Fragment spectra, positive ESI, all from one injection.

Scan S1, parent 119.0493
strong (>30%): 91.0547 [C7H7+ (loss of CO)] 119.0494 [C8H7O+ precursor]
medium (5-30%): 65.0393 [C5H5+ (loss of C3H2O)] 109.0652
weak (<5%): 53.0394 55.0186 59.9309 67.0550 77.9337 92.0504 95.0497 117.0702
Annotation: Composition C8H7O+; not identified further. Retention time: 743 s.

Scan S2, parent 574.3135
strong (>30%): 104.1073 [C5H14NO+] 184.0733 [C5H15NO4P+]
medium (5-30%): 59.0737 86.0969 [C5H12N+]
weak (<5%): 58.0658 60.0815 125.0000 222.0885 256.0951 312.1198 428.2166 446.2297
Annotation: Ion C28H49NO9P+, likely [M+H]+ of C28H48NO9P; structure open. Retention time: 752 s.

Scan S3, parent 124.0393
strong (>30%): 124.0394 [C6H6NO2+ precursor]
medium (5-30%): 82.0736 96.0449 [C5H6NO+ (loss of CO)]
weak (<5%): 80.0499 [C5H6N+ (loss of CO2)] 106.8682
Annotation: Ion C6H6NO2+, likely [M+H]+ of C6H5NO2; structure open. Class: Pyridines and derivatives. Retention time: 755 s.
Chance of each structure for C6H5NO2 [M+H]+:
- nicotinic acid, O=C(O)c1cccnc1 (48%)
- Isonicotinic acid, O=C(O)c1ccncc1 (14%)
- 2-Hydroxy-4-imino-2,5-cyclohexadienone, NC1=CC(=O)C(=O)C=C1 (3%)
- not listed (35%)

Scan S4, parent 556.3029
strong (>30%): 104.1074 [C5H14NO+] 184.0733 [C5H15NO4P+]
medium (5-30%): 86.0969 [C5H12N+]
weak (<5%): 60.0814 [C3H10N+] 125.0001 258.1107 510.2594 538.2929
Annotation: Composition C28H47NO8P+; not identified further. Class: Glycerophospholipids. Retention time: 756 s.

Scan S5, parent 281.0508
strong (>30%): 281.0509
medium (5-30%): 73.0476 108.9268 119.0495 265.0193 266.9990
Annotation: No confident match or formula. Retention time: 758 s.

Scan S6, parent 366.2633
strong (>30%): 85.0290 [C4H5O2+]
medium (5-30%): 60.0815 [C3H10N+] 67.0548 [C5H7+] 81.0704 [C6H9+] 93.0704 [C7H9+] 95.0861 [C7H11+] 109.1013 [C8H13+] 121.1013 [C9H13+] 157.0497 [C7H9O4+] 366.2640 [C21H36NO4+ precursor]
weak (<5%): 55.0547 69.0707 79.0546 [C6H7+] 83.0862 91.0544 107.0859 [C8H11+] 131.0856 135.1172 144.1021 [C7H14NO2+] 145.1013 [C11H13+] 149.0959 163.1486 [C12H19+] 187.1480 [C14H19+] 256.7689
Annotation: Composition C21H36NO4+; not identified further. Class: Fatty Acyls. Retention time: 761 s.

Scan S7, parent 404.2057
strong (>30%): 105.0702 [C8H9+] 121.0650 [C8H9O+]
medium (5-30%): 69.0342 [C4H5O+] 111.0443 [C6H7O2+] 129.0549 [C6H9O3+] 184.0736 [C9H12O4+•]
weak (<5%): 90.0422 195.1433 220.8793
Annotation: Ion C22H30NO6+, likely [M+NH4]+ of C22H26O6; structure open. Retention time: 762 s.
Chance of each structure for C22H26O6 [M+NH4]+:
- Cc1ccc(C2OC3COC(c4ccc(C)cc4)OC3C(C(O)CO)O2)cc1 (28%)
- Cc1ccc(C2OCC(C(O)C(O)C3COC(c4ccc(C)cc4)O3)O2)cc1 (9%)
- Cc1ccccc1C1OC2COC(c3ccccc3C)OC2C(C(O)CO)O1 (4%)
- Cc1ccc(C2OCC(C3OC(c4ccc(C)cc4)OC3C(O)CO)O2)cc1 (3%)
- not listed (56%)

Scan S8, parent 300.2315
strong (>30%): 98.0604 [C5H8NO+] 124.0758 [C7H10NO+] 300.2320 [C20H30NO+ precursor]
medium (5-30%): 67.0549 [C5H7+] 69.0705 [C5H9+] 72.0450 [C3H6NO+] 79.0548 [C6H7+] 81.0704 [C6H9+] 86.0605 [C4H8NO+] 91.0547 [C7H7+] 93.0703 [C7H9+] 95.0859 [C7H11+] 105.0702 [C8H9+] 107.0858 [C8H11+] 117.0701 [C9H9+] 119.0857 [C9H11+] 121.1016 [C9H13+] 125.0839 131.0855 [C10H11+] 133.1012 [C10H13+] 138.0913 [C8H12NO+] 145.1012 [C11H13+]
weak (<5%): 55.0550 [C4H7+] 85.0528 109.1014 [C8H13+] 112.0760 [C6H10NO+] 122.0598 [C7H8NO+] 136.0758 [C8H10NO+] 137.0838 147.1166 [C11H15+] 150.0915 [C9H12NO+] 152.1071 [C9H14NO+] 159.1169 [C12H15+] 164.1071 [C10H14NO+] 173.1322 [C13H17+] 178.1223 [C11H16NO+]
Annotation: Composition C20H30NO+; not identified further. Retention time: 762 s.

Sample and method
Source: Caenorhabditis elegans
Mass spectrometer: Q Exactive HF
Genotype: wild type (N2)
Material: worm body (endo-metabolome)
Method: MS2 acquisition: top5
Title: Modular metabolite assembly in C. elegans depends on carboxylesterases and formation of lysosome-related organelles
Keywords: metabolomics, C. elegans, carboxylesterase, biosynthesis, Lysosome related organelles, Gut granules
